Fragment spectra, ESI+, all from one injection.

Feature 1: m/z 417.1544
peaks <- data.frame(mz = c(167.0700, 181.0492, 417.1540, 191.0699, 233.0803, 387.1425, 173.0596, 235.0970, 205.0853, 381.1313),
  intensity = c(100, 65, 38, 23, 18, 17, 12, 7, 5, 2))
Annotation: Composition C22H25O8+; not identified further. Likely class: Furanoid lignans. (p = 1.00). tR 5.3 min.

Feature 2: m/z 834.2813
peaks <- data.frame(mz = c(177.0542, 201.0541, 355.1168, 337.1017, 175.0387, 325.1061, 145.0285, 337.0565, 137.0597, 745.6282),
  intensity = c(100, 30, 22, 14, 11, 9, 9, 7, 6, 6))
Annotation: C39H48NO19+; most likely C39H44O19 as [M+NH4]+. No structure assigned. Likely class: Lignan glycosides. (p = 0.94). tR 5.3 min.

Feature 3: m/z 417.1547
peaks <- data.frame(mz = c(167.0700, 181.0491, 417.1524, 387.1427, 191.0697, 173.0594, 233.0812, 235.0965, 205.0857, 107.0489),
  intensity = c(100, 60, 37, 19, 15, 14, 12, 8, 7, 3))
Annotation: Composition C22H25O8+; not identified further. (p = 1.00). tR 5.3 min.

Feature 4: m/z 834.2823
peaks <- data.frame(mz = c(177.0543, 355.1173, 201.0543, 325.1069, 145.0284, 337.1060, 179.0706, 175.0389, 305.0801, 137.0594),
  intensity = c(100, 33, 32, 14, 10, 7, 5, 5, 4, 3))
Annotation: C39H48NO19+; most likely C39H44O19 as [M+NH4]+. No structure assigned. Likely class: Lignan glycosides. (p = 0.93). tR 5.3 min.

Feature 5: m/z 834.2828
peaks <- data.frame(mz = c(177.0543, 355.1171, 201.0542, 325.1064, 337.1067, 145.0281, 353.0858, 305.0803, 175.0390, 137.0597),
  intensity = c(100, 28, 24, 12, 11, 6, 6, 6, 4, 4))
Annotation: C39H48NO19+; most likely C39H44O19 as [M+NH4]+. No structure assigned. (p = 0.94). tR 5.3 min.

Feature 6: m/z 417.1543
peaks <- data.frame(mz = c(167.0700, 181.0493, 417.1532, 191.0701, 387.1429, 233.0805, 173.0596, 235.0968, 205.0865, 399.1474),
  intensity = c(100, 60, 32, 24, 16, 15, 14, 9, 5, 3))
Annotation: Composition C22H25O8+; not identified further. Likely class: Furanoid lignans. (p = 1.00). tR 5.4 min.

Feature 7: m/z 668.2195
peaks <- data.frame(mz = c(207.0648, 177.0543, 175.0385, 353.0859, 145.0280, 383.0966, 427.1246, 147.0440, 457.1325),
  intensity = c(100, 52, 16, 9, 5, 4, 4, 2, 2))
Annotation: C30H38NO16+; most likely C30H34O16 as [M+NH4]+. No structure assigned. (p = 0.98). tR 5.5 min.

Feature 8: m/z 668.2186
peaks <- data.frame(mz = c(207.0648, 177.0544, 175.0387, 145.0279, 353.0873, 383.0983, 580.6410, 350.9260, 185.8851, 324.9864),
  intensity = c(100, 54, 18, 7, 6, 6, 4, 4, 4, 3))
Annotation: C30H38NO16+; most likely C30H34O16 as [M+NH4]+. No structure assigned. (p = 0.98). tR 5.5 min.

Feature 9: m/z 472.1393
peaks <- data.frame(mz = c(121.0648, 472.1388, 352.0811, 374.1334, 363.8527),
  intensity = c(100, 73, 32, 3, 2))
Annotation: C27H22NO7+; most likely C27H21NO7 as [M+H]+. No structure assigned. (p = 0.98). tR 5.5 min.
Chance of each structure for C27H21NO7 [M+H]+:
  COc1cc2cc3c(c(-c4ccc(O)c(O)c4)c2cc1O)C(=O)N(CCc1ccc(O)cc1)C3=O 0.09
  COc1cc2c3c(n(CCc4ccc(O)cc4)c(=O)c2cc1OC)-c1cc2c(cc1C3=O)OCO2 (in silico) 0.03
  other 0.88

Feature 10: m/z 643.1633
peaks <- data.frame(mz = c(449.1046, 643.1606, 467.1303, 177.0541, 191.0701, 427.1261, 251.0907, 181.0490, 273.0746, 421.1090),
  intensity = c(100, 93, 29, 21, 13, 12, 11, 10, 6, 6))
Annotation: C29H32NaO15+; most likely C29H32O15 as [M+Na]+. No structure assigned. Likely class: Organooxygen compounds. (p = 0.98). tR 5.5 min.

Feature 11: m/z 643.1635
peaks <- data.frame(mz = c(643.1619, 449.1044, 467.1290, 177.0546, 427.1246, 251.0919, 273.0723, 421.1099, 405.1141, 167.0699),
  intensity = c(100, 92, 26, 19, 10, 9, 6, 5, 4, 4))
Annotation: C29H32NaO15+; most likely C29H32O15 as [M+Na]+. No structure assigned. Likely class: Organooxygen compounds. (p = 0.98). tR 5.5 min.

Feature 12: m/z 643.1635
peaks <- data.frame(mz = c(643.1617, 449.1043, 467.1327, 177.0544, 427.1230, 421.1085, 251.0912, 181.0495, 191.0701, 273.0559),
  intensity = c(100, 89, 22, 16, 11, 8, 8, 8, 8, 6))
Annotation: C29H32NaO15+; most likely C29H32O15 as [M+Na]+. No structure assigned. Likely class: Organooxygen compounds. (p = 0.97). tR 5.6 min.

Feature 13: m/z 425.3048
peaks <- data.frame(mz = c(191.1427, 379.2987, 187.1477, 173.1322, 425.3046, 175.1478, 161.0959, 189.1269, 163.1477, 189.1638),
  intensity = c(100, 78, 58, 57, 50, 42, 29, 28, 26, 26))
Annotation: Composition C28H41O3+; not identified further. (p = 1.00). tR 5.6 min.

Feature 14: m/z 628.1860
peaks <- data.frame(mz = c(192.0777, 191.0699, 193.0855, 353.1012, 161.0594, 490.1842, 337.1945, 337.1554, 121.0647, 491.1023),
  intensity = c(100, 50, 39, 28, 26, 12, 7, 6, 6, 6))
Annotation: No confident match or formula. tR 5.7 min.

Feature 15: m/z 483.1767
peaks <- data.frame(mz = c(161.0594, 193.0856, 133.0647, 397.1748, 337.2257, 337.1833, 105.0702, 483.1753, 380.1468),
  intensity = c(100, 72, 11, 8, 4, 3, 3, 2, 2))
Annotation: Unknown. tR 5.9 min.

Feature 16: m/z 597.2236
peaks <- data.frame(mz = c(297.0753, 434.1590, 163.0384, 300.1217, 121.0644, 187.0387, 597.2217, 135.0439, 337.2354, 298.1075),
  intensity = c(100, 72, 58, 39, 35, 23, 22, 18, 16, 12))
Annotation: C34H33N2O8+; most likely C34H32N2O8 as [M+H]+. No structure assigned. (p = 0.99). tR 6.2 min.
Chance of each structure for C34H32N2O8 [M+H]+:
  O=C(C=Cc1cc(O)c2c(c1)C(C(=O)NCCc1ccc(O)cc1)C(c1ccc(O)c(O)c1)O2)NCCc1ccc(O)cc1 0.09
  O=C(C=Cc1ccc2c(c1)OC(C(=O)NCCc1ccc(O)cc1)C(c1ccc(O)c(O)c1)O2)NCCc1ccc(O)cc1 (in silico) 0.03
  other 0.88

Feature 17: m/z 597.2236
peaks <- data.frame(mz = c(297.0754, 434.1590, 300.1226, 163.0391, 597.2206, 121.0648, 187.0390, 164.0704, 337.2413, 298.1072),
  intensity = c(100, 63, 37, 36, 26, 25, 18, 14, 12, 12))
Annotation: C34H33N2O8+; most likely C34H32N2O8 as [M+H]+. No structure assigned. Likely class: Benzodioxanes. (p = 0.99). tR 6.2 min.
Chance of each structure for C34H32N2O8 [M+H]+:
  O=C(C=Cc1cc(O)c2c(c1)C(C(=O)NCCc1ccc(O)cc1)C(c1ccc(O)c(O)c1)O2)NCCc1ccc(O)cc1 0.09
  O=C(C=Cc1ccc2c(c1)OC(C(=O)NCCc1ccc(O)cc1)C(c1ccc(O)c(O)c1)O2)NCCc1ccc(O)cc1 (in silico) 0.03
  other 0.88

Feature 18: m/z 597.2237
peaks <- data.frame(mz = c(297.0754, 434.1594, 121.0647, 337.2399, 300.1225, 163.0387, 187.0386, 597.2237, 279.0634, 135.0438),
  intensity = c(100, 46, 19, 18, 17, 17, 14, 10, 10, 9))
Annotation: C34H33N2O8+; most likely C34H32N2O8 as [M+H]+. No structure assigned. Likely class: Benzodioxanes. (p = 0.98). tR 6.2 min.
Chance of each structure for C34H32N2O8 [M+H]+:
  O=C(C=Cc1cc(O)c2c(c1)C(C(=O)NCCc1ccc(O)cc1)C(c1ccc(O)c(O)c1)O2)NCCc1ccc(O)cc1 0.09
  O=C(C=Cc1ccc2c(c1)OC(C(=O)NCCc1ccc(O)cc1)C(c1ccc(O)c(O)c1)O2)NCCc1ccc(O)cc1 (in silico) 0.03
  other 0.88

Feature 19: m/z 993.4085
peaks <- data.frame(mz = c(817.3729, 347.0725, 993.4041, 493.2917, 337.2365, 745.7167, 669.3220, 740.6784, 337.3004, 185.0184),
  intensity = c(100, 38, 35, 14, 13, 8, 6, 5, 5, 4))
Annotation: No confident match or formula. tR 6.3 min.

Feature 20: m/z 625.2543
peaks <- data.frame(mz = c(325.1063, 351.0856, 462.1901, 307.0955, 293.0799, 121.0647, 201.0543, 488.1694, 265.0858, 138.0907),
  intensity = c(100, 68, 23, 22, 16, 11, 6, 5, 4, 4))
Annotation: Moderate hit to Grossamide or its isomer, N(CCc1ccc(O)cc1)C(=O)C=Cc1cc(OC)c2c(c1)C(C(=O)NCCc1ccc(O)cc1)C(c1ccc(O)c(OC)c1)O2; C36H36N2O8 as [M+H]+. The formula is firmer than the structure. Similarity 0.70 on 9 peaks. tR 6.6 min.

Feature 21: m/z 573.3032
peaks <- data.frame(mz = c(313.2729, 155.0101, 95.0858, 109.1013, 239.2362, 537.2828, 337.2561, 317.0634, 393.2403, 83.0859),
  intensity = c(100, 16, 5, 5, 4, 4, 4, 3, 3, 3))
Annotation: Lipid LPI 16:0 (C25H49O12P, [M+H]+); chains and positions are not fixed. (p = 0.95). tR 6.6 min.

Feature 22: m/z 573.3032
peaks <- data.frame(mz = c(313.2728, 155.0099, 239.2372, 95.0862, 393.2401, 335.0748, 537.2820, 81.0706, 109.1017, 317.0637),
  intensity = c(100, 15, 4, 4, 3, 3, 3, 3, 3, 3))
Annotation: Lipid LPI 16:0 (C25H49O12P, [M+H]+); chains and positions are not fixed. (p = 0.96). tR 6.6 min.

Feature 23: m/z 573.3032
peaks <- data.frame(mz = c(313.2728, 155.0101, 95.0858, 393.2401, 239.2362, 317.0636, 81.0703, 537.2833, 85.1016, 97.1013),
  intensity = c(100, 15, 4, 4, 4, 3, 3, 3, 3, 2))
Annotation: Lipid LPI 16:0 (C25H49O12P, [M+H]+); chains and positions are not fixed. (p = 0.96). tR 6.6 min.

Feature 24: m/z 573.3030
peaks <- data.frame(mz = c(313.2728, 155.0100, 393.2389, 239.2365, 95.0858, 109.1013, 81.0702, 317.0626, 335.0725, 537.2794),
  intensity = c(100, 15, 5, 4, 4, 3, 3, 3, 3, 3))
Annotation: Lipid LPI 16:0 (C25H49O12P, [M+H]+); chains and positions are not fixed. (p = 0.96). tR 6.8 min.

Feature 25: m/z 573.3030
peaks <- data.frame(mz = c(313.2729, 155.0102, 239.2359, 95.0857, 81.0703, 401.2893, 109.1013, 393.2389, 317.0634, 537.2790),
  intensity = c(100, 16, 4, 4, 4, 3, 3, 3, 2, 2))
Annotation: Lipid LPI 16:0 (C25H49O12P, [M+H]+); chains and positions are not fixed. (p = 0.95). tR 6.8 min.

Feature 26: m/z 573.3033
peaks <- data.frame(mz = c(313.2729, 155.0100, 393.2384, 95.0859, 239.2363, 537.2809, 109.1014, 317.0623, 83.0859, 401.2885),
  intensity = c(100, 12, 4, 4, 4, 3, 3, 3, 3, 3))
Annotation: Lipid LPI 16:0 (C25H49O12P, [M+H]+); chains and positions are not fixed. (p = 0.95). tR 6.8 min.

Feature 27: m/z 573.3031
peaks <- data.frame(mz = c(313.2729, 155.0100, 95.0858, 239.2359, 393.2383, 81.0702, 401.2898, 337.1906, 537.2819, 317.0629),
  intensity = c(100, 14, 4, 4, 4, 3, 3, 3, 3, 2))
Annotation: Lipid LPI 16:0 (C25H49O12P, [M+H]+); chains and positions are not fixed. (p = 0.95). tR 6.8 min.

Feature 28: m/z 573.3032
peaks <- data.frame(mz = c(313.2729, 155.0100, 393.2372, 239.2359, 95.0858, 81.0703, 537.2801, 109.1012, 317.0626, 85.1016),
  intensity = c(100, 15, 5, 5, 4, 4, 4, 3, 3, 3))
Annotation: Lipid LPI 16:0 (C25H49O12P, [M+H]+); chains and positions are not fixed. (p = 0.95). tR 6.8 min.

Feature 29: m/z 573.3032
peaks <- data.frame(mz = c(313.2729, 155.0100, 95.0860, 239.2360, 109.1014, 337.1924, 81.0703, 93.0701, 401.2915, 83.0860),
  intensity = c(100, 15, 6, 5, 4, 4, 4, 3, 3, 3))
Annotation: Lipid LPI 16:0 (C25H49O12P, [M+H]+); chains and positions are not fixed. (p = 0.95). tR 6.8 min.

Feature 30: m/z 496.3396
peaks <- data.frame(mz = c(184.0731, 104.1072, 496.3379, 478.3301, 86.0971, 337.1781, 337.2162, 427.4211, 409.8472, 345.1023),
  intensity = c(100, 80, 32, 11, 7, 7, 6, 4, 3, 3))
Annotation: LPC 16:0, C24H50NO7P, [M+H]+; lysophosphatidylcholine by its class-specific fragments. tR 6.9 min.

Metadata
Organism or sample type: Atriplex canescens
Mass spectrometer: Orbitrap Fusion
Sample: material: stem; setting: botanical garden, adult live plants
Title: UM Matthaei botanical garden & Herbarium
Tags: Plant peptides
